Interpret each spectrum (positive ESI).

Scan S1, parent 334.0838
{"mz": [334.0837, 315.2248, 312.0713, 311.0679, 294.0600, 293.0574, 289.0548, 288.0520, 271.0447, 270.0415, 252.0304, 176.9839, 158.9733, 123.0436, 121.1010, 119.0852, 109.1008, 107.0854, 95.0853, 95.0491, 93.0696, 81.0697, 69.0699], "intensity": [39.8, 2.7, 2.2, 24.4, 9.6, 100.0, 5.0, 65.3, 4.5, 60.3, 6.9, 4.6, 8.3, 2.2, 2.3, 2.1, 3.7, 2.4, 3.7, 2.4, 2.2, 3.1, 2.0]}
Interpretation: Unknown. tR 6.2 min.

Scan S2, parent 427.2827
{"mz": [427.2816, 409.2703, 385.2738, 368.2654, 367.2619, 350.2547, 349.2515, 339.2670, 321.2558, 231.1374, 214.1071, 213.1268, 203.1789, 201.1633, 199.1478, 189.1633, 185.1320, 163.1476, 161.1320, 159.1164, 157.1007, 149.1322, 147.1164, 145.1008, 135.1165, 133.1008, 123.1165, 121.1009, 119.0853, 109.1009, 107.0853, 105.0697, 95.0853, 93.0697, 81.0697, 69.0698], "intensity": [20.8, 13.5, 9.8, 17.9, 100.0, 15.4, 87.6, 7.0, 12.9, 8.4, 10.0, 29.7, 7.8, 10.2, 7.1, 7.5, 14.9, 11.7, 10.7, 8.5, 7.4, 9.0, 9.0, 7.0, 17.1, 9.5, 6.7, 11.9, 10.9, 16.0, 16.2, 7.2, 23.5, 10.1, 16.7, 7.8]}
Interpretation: The ion is C27H39O4+. Estimated probability 0.99. tR 6.2 min.
Peak assignments: 427.2816 C27H39O4+ (precursor); 385.2738 C25H37O3+ (loss of C2H2O); 367.2619 C25H35O2+ (loss of C2H4O2); 349.2515 C25H33O+ (loss of C2H6O3); 339.2670 C24H35O+ (loss of C3H4O3); 321.2558 C24H33+; 231.1374 C15H19O2+; 213.1268 C15H17O+; 203.1789 C15H23+; 201.1633 C15H21+; 199.1478 C15H19+; 189.1633 C14H21+; 185.1320 C14H17+; 163.1476 C12H19+; 161.1320 C12H17+; 159.1164 C12H15+; 157.1007 C12H13+; 149.1322 C11H17+; 147.1164 C11H15+; 145.1008 C11H13+; 135.1165 C10H15+; 133.1008 C10H13+; 123.1165 C9H15+; 121.1009 C9H13+; 119.0853 C9H11+; 109.1009 C8H13+; 107.0853 C8H11+; 105.0697 C8H9+; 95.0853 C7H11+; 93.0697 C7H9+; 81.0697 C6H9+; 69.0698 C5H9+

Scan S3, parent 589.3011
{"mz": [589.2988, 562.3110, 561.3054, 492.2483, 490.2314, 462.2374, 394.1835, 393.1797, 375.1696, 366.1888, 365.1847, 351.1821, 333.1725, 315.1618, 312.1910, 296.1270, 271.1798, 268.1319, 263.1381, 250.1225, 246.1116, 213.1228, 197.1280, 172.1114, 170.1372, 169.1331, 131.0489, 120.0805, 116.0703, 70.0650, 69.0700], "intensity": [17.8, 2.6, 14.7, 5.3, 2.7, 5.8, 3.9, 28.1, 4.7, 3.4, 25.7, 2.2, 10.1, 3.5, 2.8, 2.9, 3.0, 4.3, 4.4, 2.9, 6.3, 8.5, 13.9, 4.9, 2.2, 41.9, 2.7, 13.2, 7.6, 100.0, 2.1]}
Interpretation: C33H41N4O6+; most likely C33H40N4O6 as [M+H]+. No structure assigned. Class: Peptidomimetics. Estimated probability 1.00. tR 6.2 min.
Peak assignments: 589.2988 C33H41N4O6+ (precursor); 561.3054 C32H41N4O5+ (loss of CO); 492.2483 C28H34N3O5+ (loss of C5H7NO); 462.2374 C27H32N3O4+; 393.1797 C23H25N2O4+; 375.1696 C23H23N2O3+; 365.1847 C22H25N2O3+; 333.1725 C22H23NO2+•; 268.1319 C17H18NO2+; 263.1381 C14H19N2O3+; 246.1116 C14H16NO3+; 213.1228 C10H17N2O3+; 197.1280 C10H17N2O2+; 172.1114 C12H14N+; 169.1331 C9H17N2O+; 120.0805 C8H10N+; 116.0703 C5H10NO2+; 70.0650 C4H8N+
Candidates for C33H40N4O6 [M+H]+, with the chance of each: CC(C)C1NC(=O)C2CCCN2C(=O)C(Cc2ccccc2)NC(=O)C(Cc2ccccc2)OC(=O)C2CCCN2C1=O (in silico) (0.21); something else (0.79)

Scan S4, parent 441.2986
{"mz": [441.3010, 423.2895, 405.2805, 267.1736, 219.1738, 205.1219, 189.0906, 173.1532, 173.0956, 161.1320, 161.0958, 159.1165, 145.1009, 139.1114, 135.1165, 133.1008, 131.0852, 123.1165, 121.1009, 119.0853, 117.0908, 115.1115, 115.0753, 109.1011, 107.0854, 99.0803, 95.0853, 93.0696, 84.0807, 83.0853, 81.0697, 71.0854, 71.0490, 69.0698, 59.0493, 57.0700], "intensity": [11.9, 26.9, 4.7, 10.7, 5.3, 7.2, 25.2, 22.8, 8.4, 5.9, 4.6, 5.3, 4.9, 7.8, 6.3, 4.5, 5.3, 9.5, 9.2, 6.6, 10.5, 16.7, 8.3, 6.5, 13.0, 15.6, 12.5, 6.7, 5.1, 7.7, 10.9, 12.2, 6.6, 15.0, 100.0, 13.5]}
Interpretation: The ion is C28H41O4+. Estimated probability 0.93. tR 6.2 min.
Peak assignments: 441.3010 C28H41O4+ (precursor); 423.2895 C28H39O3+ (loss of H2O); 267.1736 C19H23O+; 219.1738 C15H23O+; 205.1219 C13H17O2+; 189.0906 C12H13O2+; 173.1532 C10H21O2+; 173.0956 C12H13O+; 161.1320 C12H17+; 161.0958 C11H13O+; 159.1165 C12H15+; 145.1009 C11H13+; 139.1114 C9H15O+; 135.1165 C10H15+; 133.1008 C10H13+; 131.0852 C10H11+; 123.1165 C9H15+; 121.1009 C9H13+; 119.0853 C9H11+; 117.0908 C6H13O2+; 115.1115 C7H15O+; 115.0753 C6H11O2+; 109.1011 C8H13+; 107.0854 C8H11+; 99.0803 C6H11O+; 95.0853 C7H11+; 93.0696 C7H9+; 83.0853 C6H11+; 81.0697 C6H9+; 71.0854 C5H11+; 71.0490 C4H7O+; 69.0698 C5H9+; 59.0493 C3H7O+; 57.0700 C4H9+

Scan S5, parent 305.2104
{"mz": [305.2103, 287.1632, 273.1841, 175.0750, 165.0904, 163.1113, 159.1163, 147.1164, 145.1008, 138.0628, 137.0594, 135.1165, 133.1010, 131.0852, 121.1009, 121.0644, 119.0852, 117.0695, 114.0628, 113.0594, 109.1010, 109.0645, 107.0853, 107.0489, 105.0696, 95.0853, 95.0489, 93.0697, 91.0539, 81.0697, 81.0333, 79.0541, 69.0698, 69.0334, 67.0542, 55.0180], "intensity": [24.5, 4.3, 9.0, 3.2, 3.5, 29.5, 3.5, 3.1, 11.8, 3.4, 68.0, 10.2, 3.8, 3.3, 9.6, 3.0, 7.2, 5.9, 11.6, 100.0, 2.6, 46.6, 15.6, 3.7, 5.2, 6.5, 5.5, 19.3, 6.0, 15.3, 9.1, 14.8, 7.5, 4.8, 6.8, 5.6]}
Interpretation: The ion is C19H29O3+. Estimated probability 1.00. tR 6.2 min.
Peak assignments: 305.2103 C19H29O3+ (precursor); 273.1841 C18H25O2+ (loss of CH4O); 163.1113 C11H15O+; 145.1008 C11H13+; 137.0594 C8H9O2+; 135.1165 C10H15+; 121.1009 C9H13+; 119.0852 C9H11+; 117.0695 C9H9+; 113.0594 C6H9O2+; 109.0645 C7H9O+; 107.0853 C8H11+; 105.0696 C8H9+; 95.0853 C7H11+; 95.0489 C6H7O+; 93.0697 C7H9+; 91.0539 C7H7+; 81.0697 C6H9+; 81.0333 C5H5O+; 79.0541 C6H7+; 69.0698 C5H9+; 69.0334 C4H5O+; 67.0542 C5H7+; 55.0180 C3H3O+

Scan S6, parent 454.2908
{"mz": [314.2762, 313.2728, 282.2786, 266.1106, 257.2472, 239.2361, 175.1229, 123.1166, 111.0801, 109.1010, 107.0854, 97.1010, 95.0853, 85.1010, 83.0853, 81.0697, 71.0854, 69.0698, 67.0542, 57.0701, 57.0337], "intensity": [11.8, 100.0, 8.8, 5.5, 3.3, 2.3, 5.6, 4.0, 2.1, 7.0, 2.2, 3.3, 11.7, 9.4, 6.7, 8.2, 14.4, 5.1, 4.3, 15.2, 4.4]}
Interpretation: [M+H]+ of LPE 16:0, C21H44NO7P (rule-based lipid annotation). tR 6.3 min.
Peak assignments: 313.2728 C19H37O3+; 282.2786 C18H36NO+; 109.1010 C8H13+; 95.0853 C7H11+; 85.1010 C6H13+; 83.0853 C6H11+; 81.0697 C6H9+; 71.0854 C5H11+; 69.0698 C5H9+; 67.0542 C5H7+; 57.0701 C4H9+; 57.0337 C3H5O+

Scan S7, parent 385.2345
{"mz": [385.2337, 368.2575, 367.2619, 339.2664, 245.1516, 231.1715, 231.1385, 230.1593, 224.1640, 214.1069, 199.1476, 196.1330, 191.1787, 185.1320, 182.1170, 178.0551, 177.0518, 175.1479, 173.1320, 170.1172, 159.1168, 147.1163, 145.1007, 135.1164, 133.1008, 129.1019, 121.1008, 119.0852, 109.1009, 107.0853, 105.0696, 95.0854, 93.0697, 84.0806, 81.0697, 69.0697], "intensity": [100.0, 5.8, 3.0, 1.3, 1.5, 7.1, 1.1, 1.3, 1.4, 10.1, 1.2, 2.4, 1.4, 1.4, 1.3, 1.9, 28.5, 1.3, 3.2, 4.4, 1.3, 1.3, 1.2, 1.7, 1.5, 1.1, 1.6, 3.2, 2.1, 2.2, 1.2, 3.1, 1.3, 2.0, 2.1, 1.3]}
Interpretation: C22H34NaO4+; most likely C22H34O4 as [M+Na]+. No structure assigned. Estimated probability 0.97. tR 6.2 min.
Peak assignments: 385.2337 C22H34NaO4+ (precursor); 231.1715 C14H24NaO+; 199.1476 C15H19+; 191.1787 C14H23+; 185.1320 C14H17+; 177.0518 C8H10NaO3+; 175.1479 C13H19+; 173.1320 C13H17+; 159.1168 C12H15+; 147.1163 C11H15+; 145.1007 C11H13+; 135.1164 C10H15+; 133.1008 C10H13+; 121.1008 C9H13+; 119.0852 C9H11+; 109.1009 C8H13+; 107.0853 C8H11+; 105.0696 C8H9+; 95.0854 C7H11+; 93.0697 C7H9+; 81.0697 C6H9+; 69.0697 C5H9+

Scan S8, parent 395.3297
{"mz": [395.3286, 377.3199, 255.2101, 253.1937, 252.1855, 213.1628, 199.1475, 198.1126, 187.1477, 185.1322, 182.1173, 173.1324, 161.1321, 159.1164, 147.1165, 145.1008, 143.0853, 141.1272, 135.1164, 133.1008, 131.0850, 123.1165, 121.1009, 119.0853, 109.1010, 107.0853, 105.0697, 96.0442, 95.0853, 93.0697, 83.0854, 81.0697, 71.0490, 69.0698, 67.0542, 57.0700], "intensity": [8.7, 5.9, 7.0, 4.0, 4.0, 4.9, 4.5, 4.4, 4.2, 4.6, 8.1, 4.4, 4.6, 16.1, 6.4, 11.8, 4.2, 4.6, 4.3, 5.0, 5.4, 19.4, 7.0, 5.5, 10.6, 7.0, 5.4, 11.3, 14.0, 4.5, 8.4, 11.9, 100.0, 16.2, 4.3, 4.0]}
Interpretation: The ion is C28H43O+. Estimated probability 0.99. tR 6.3 min.
Peak assignments: 395.3286 C28H43O+ (precursor); 377.3199 C28H41+ (loss of H2O); 255.2101 C19H27+; 213.1628 C16H21+; 199.1475 C15H19+; 187.1477 C14H19+; 185.1322 C14H17+; 173.1324 C13H17+; 161.1321 C12H17+; 159.1164 C12H15+; 147.1165 C11H15+; 145.1008 C11H13+; 143.0853 C11H11+; 141.1272 C9H17O+; 135.1164 C10H15+; 133.1008 C10H13+; 131.0850 C10H11+; 123.1165 C9H15+; 121.1009 C9H13+; 119.0853 C9H11+; 109.1010 C8H13+; 107.0853 C8H11+; 105.0697 C8H9+; 95.0853 C7H11+; 93.0697 C7H9+; 83.0854 C6H11+; 81.0697 C6H9+; 71.0490 C4H7O+; 69.0698 C5H9+; 67.0542 C5H7+

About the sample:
Organism or sample type: Alternaria
Acquired on: Q Exactive
Extract: ethyl acetate
Material: fungal culture extract
Time: 3 weeks
Method: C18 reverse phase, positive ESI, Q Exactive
Project: Chemical and Genetic Fungal Diversity
Keywords: LCMS, ALTERNARIA
